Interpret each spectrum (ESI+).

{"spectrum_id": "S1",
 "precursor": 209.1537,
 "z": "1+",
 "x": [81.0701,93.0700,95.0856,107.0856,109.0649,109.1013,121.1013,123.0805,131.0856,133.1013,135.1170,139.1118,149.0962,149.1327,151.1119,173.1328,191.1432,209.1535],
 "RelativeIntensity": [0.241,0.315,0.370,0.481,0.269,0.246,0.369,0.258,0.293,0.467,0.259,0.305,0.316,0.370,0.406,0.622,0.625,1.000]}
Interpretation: Fragments: 191.1432 C13H19O+, 173.1328 C13H17+, 133.1013 C10H13+, 107.0856 C8H11+. The ion is C13H21O2+. RT = 8.3 min

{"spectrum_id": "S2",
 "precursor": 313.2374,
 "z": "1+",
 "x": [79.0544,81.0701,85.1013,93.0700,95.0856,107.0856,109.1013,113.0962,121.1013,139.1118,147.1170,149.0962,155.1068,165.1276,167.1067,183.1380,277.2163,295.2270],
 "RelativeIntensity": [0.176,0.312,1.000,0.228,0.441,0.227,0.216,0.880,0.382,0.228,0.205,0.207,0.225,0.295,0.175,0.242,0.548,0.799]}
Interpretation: Fragment formulas: 295.2270 C18H31O3+, 277.2163 C18H29O2+, 113.0962 C7H13O+, 85.1013 C6H13+. The ion is C18H33O4+. RT = 8.4 min.
Possible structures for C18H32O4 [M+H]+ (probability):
- 10,12-dioxooctadecanoic acid, CCCCCCC(=O)CC(=O)CCCCCCCCC(=O)O (13%)
- none of these (87%)

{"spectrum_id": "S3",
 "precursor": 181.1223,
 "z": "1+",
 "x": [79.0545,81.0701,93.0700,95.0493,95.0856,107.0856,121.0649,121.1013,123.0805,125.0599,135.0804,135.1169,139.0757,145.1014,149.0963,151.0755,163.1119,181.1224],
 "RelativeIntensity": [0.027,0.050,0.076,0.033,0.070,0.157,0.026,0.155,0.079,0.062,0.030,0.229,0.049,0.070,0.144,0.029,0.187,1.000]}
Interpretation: Main product ions: 163.1119 C11H15O+, 149.0963 C10H13O+, 135.1169 C10H15+, 123.0805 C8H11O+, 121.1013 C9H13+, 107.0856 C8H11+. The ion is C11H17O2+. Class: Benzofurans. RT = 8.1 min

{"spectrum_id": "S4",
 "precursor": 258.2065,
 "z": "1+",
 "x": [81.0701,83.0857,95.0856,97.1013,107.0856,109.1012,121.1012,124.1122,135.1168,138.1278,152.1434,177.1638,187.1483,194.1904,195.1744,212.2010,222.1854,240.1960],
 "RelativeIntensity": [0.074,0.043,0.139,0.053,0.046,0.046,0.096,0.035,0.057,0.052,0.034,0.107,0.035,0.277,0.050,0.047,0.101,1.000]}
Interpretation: Fragments: 240.1960 C14H26NO2+, 222.1854 C14H24NO+, 194.1904 C13H24N+, 177.1638 C13H21+, 121.1012 C9H13+, 95.0856 C7H11+. Likely formula C14H27NO3 ([M+H]+, ion C14H28NO3+). Class: Fatty Acyls. RT = 8.2 min.
Possible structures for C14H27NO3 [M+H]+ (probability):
- 14-amino-14-oxotetradecanoic acid, NC(=O)CCCCCCCCCCCCC(=O)O (in silico) (12%)
- 14-amino-7-oxotetradecanoic acid, NCCCCCCCC(=O)CCCCCC(=O)O (6%)
- none of these (82%)

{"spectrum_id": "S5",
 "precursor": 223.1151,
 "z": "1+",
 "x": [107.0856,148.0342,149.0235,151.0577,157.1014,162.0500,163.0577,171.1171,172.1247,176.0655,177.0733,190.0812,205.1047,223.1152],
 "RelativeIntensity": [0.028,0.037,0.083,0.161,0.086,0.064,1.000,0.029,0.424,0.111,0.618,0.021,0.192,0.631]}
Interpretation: The ion is C13H19OS+. Class: Thiophenols. RT = 8.1 min

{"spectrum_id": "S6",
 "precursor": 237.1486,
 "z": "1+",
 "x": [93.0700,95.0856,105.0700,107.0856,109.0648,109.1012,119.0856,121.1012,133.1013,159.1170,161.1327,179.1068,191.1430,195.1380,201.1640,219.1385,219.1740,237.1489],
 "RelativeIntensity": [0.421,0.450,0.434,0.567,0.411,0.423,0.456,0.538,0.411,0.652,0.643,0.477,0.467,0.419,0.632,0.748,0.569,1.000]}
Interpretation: Fragment formulas: 219.1385 C14H19O2+, 159.1170 C12H15+. Likely formula C14H20O3 ([M+H]+, ion C14H21O3+). RT = 8.4 min

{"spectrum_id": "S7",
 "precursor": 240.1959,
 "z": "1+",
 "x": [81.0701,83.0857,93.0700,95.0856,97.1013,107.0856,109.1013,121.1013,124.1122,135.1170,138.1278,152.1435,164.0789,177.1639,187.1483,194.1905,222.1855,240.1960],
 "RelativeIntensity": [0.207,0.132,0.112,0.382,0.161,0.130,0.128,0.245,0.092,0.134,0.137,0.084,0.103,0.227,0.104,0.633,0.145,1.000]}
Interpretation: Fragment formulas: 194.1905 C13H24N+, 177.1639 C13H21+, 121.1013 C9H13+, 97.1013 C7H13+, 95.0856 C7H11+, 81.0701 C6H9+. The ion is C14H26NO2+. RT = 8.2 min

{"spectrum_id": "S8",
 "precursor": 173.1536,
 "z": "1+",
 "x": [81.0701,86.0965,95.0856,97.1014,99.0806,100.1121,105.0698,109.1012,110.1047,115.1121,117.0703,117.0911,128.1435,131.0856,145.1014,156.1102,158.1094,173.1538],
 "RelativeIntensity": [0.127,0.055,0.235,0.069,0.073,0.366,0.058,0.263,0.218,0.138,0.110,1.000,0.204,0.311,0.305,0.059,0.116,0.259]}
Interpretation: Peaks explained: 117.0911 C6H13O2+, 109.1012 C8H13+. Likely formula C10H20O2 ([M+H]+, ion C10H21O2+). RT = 8.2 min

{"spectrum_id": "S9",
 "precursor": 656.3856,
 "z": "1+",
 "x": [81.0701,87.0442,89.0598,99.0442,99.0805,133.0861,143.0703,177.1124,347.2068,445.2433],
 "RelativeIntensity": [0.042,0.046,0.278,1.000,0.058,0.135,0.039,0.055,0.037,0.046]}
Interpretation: Fragments: 177.1124 C8H17O4+, 133.0861 C6H13O3+, 99.0805 C6H11O+, 99.0442 C5H7O2+, 89.0598 C4H9O2+, 87.0442 C4H7O2+. Likely formula C30H54O14 ([M+NH4]+, ion C30H58NO14+). Class: Carboxylic acids and derivatives. RT = 8.4 min

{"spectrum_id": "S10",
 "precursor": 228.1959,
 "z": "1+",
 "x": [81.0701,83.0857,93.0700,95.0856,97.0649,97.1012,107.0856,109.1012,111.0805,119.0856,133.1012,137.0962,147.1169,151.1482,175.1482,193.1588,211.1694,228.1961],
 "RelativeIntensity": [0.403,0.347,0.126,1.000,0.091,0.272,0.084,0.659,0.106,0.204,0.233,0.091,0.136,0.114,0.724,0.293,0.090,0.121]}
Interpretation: Main product ions: 175.1482 C13H19+, 109.1012 C8H13+, 95.0856 C7H11+, 81.0701 C6H9+. The ion is C13H26NO2+. Class: Fatty Acyls. RT = 8.2 min

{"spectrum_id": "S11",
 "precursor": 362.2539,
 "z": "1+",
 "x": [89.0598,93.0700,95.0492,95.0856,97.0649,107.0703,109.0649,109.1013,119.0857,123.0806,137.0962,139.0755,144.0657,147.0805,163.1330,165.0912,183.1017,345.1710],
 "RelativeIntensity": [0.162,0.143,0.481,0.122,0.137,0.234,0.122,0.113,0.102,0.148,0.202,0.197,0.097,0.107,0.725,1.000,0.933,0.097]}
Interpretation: Fragment formulas: 183.1017 C10H15O3+, 165.0912 C10H13O2+, 163.1330 C8H19O3+, 137.0962 C9H13O+, 107.0703 C4H11O3+, 95.0492 C6H7O+. Likely formula C18H32O6 ([M+NH4]+, ion C18H36NO6+). RT = 8.3 min

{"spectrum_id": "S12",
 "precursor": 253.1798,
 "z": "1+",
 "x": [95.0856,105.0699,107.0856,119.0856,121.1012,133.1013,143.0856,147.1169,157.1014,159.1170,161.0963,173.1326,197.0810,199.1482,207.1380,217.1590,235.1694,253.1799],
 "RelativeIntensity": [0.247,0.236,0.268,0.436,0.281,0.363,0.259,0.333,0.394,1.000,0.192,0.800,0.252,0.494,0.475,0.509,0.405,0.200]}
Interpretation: Assigned ions: 217.1590 C15H21O+, 173.1326 C13H17+, 159.1170 C12H15+. The ion is C15H25O3+. RT = 8.1 min

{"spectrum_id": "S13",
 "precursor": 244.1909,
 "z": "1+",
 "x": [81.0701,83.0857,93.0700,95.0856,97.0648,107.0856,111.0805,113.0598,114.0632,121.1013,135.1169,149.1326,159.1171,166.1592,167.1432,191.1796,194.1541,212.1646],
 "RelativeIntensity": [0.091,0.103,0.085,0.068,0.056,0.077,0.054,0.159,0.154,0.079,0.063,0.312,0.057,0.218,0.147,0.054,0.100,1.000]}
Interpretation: Fragments: 212.1646 C12H22NO2+, 167.1432 C11H19O+, 166.1592 C11H20N+, 149.1326 C11H17+, 113.0598 C6H9O2+, 83.0857 C6H11+. Likely formula C13H25NO3 ([M+H]+, ion C13H26NO3+). RT = 8.4 min

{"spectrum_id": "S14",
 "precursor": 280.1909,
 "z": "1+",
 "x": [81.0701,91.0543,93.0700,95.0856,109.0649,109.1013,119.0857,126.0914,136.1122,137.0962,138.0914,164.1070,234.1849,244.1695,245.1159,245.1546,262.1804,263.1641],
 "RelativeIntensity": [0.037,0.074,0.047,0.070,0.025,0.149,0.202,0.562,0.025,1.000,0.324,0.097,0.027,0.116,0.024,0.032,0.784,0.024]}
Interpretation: Fragments: 262.1804 C16H24NO2+, 138.0914 C8H12NO+, 137.0962 C9H13O+, 126.0914 C7H12NO+. The ion is C16H26NO3+. RT = 8.4 min

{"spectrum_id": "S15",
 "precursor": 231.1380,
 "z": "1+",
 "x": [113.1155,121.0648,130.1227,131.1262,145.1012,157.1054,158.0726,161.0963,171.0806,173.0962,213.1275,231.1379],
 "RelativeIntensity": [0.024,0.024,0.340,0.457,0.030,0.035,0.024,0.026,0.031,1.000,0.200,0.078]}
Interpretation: Main product ions: 213.1275 C15H17O+, 173.0962 C12H13O+. The ion is C15H19O2+. RT = 8.0 min

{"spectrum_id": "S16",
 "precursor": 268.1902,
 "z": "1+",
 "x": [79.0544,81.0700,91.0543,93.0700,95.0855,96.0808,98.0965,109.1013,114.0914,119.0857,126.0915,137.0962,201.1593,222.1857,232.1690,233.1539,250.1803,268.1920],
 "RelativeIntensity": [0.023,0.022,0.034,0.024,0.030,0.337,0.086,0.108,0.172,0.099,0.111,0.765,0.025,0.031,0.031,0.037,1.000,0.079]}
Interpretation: Main product ions: 250.1803 C15H24NO2+, 137.0962 C9H13O+, 126.0915 C7H12NO+, 114.0914 C6H12NO+, 109.1013 C8H13+, 96.0808 C6H10N+. The ion is C15H26NO3+. RT = 7.9 min.
Possible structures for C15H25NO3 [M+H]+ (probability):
- 2-[1-[(2-oxoazepan-1-yl)methyl]cyclohexyl]acetic acid, O=C(O)CC1(CN2CCCCCC2=O)CCCCC1 (25%)
- none of these (75%)

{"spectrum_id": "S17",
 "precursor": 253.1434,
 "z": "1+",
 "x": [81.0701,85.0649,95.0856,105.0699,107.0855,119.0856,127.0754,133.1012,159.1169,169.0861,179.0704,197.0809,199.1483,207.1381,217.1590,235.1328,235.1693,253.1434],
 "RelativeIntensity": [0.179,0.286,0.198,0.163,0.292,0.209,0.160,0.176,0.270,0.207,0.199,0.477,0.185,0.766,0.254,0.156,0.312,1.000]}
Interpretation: Fragment formulas: 207.1381 C13H19O2+, 197.0809 C10H13O4+, 107.0855 C8H11+. Likely formula C14H20O4 ([M+H]+, ion C14H21O4+). RT = 8.3 min

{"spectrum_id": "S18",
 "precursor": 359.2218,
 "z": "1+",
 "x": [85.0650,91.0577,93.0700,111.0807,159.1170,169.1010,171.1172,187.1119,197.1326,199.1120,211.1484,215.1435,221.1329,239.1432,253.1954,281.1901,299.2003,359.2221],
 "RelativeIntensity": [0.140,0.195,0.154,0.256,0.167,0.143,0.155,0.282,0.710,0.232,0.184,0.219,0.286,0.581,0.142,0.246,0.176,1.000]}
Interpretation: Main product ions: 239.1432 C17H19O+, 197.1326 C15H17+. The ion is C22H31O4+. RT = 8.5 min

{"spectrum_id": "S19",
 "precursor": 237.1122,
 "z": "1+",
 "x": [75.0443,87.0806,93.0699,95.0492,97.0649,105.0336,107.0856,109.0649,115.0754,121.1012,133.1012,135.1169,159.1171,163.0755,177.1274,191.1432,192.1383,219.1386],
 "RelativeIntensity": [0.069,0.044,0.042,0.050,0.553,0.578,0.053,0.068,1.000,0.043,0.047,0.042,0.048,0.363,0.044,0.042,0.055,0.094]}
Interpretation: Likely formula C13H16O4 ([M+H]+, ion C13H17O4+). Class: Benzene and substituted derivatives. RT = 8.1 min

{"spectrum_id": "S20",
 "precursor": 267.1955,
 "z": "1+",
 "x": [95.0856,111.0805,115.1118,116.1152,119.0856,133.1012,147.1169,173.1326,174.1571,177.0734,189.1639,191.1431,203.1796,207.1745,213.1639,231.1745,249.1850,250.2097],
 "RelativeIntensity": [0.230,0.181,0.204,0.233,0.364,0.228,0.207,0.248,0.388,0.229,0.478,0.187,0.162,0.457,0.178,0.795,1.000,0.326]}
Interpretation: Main product ions: 249.1850 C16H25O2+, 231.1745 C16H23O+, 189.1639 C14H21+. The ion is C16H27O3+. RT = 8.3 min

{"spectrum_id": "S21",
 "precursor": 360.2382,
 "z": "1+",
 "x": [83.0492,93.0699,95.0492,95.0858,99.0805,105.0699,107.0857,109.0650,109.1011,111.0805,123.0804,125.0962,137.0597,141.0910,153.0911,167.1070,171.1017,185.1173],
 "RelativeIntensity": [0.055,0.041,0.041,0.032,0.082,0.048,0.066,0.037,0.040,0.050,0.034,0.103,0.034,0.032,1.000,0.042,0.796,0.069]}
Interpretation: Main product ions: 171.1017 C9H15O3+, 153.0911 C9H13O2+, 125.0962 C8H13O+, 99.0805 C6H11O+. Tentative composition C18H34NO6+. RT = 8.1 min

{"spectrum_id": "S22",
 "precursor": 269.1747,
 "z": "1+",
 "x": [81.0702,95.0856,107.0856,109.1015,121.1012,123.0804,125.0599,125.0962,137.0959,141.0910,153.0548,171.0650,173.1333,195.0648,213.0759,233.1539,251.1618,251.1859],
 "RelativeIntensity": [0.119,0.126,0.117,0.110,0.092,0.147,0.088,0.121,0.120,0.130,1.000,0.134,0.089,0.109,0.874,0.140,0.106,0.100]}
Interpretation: The ion is C15H25O4+. RT = 7.9 min

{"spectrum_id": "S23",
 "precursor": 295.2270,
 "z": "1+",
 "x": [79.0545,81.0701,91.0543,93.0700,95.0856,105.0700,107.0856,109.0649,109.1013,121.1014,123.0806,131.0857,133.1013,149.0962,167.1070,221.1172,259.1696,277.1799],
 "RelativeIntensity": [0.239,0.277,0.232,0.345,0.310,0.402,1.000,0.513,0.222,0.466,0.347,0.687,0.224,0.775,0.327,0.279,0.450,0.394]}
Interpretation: Fragment formulas: 149.0962 C10H13O+, 107.0856 C8H11+. The ion is C18H31O3+. RT = 8.4 min

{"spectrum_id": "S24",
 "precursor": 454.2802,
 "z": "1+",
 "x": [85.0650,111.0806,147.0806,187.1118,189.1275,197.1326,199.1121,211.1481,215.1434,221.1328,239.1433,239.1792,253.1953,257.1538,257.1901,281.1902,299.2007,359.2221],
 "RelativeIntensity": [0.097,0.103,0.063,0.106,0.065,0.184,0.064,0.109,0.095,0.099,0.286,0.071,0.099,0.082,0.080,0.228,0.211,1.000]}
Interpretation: Main product ions: 359.2221 C22H31O4+, 239.1433 C17H19O+, 211.1481 C16H19+, 197.1326 C15H17+. Likely formula C24H36O7 ([M+NH4]+, ion C24H40NO7+). RT = 8.5 min

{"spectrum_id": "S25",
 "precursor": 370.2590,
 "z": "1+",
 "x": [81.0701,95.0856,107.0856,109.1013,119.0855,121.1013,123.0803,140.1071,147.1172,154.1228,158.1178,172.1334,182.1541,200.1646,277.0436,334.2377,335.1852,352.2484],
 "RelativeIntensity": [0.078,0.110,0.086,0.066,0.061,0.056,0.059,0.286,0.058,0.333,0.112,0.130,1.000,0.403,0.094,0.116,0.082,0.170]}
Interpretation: Peaks explained: 200.1646 C11H22NO2+, 182.1541 C11H20NO+. Likely formula C20H35NO5 ([M+H]+, ion C20H36NO5+). RT = 8.5 min

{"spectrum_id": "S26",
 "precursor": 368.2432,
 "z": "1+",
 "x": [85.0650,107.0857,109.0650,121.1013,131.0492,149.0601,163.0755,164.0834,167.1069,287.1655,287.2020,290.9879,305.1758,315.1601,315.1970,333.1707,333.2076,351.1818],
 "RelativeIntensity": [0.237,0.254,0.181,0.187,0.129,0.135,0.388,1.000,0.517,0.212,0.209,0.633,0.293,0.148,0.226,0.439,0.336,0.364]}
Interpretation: Main product ions: 305.1758 C18H25O4+, 167.1069 C10H15O2+, 163.0755 C10H11O2+, 121.1013 C9H13+, 107.0857 C8H11+, 85.0650 C5H9O+. Likely formula C20H30O5 ([M+NH4]+, ion C20H34NO5+). RT = 8.0 min

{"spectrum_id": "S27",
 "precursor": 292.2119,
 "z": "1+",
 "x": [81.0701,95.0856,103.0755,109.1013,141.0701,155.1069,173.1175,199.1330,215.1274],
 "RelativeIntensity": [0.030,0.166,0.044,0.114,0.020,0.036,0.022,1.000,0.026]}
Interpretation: Fragment formulas: 199.1330 C11H19O3+, 95.0856 C7H11+. The ion is C14H30NO5+. Class: Fatty Acyls. RT = 8.1 min

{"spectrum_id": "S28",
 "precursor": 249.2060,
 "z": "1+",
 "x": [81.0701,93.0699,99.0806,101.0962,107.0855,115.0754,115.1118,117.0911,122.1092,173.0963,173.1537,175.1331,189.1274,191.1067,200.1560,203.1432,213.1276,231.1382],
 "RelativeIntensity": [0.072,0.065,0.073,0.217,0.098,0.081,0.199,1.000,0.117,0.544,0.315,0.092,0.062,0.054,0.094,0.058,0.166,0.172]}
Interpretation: Fragments: 175.1331 C9H19O3+, 173.1537 C10H21O2+, 117.0911 C6H13O2+, 115.1118 C7H15O+, 107.0855 C8H11+, 101.0962 C6H13O+. Likely formula C13H28O4 ([M+H]+, ion C13H29O4+). Class: Organooxygen compounds. RT = 8.1 min

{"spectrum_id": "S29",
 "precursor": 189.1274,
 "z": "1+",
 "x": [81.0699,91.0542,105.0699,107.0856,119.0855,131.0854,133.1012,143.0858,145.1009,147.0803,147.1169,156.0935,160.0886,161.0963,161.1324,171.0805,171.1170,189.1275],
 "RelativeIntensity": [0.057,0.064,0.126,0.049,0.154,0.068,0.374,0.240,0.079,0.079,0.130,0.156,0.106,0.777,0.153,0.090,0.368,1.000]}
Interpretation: Fragments: 171.1170 C13H15+, 161.0963 C11H13O+, 133.1012 C10H13+. The ion is C13H17O+. RT = 8.2 min

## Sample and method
Source given for the study: environmental samples
MS platform: Q Exactive
Study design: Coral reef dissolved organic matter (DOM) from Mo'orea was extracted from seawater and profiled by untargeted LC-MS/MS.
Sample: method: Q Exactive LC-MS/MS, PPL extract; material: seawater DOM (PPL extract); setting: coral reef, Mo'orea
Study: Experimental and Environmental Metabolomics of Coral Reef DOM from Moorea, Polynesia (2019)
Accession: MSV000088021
